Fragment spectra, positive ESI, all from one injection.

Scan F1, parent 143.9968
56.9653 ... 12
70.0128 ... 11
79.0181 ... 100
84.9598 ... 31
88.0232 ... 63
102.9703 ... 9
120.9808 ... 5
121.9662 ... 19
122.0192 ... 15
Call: Unassigned. RT = 3.1 min

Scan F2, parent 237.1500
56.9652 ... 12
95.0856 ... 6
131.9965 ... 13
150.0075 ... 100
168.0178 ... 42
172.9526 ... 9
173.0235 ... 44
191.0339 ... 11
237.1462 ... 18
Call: Unknown. RT = 3.1 min

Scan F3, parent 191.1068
58.0656 ... 32
91.0541 ... 34 "C7H7+"
105.0336 ... 91 "C7H5O+"
105.0700 ... 22 "C8H9+"
107.0492 ... 18 "C7H7O+"
107.9600 ... 26
119.0491 ... 29 "C8H7O+"
128.0192 ... 18
128.1071 ... 60
133.0649 ... 100 "C9H9O+"
133.1013 ... 43 "C10H13+"
135.0441 ... 85 "C8H7O2+"
146.0600 ... 57
147.0635 ... 16
Call: Composition C12H15O2+; not identified further. Estimated probability 0.99. RT = 3.2 min

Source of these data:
Acquired on: Q Exactive
Run type: blank
Method: C18 positive ESI, Q Exactive
Study: Amerindians UrbanizationGradient
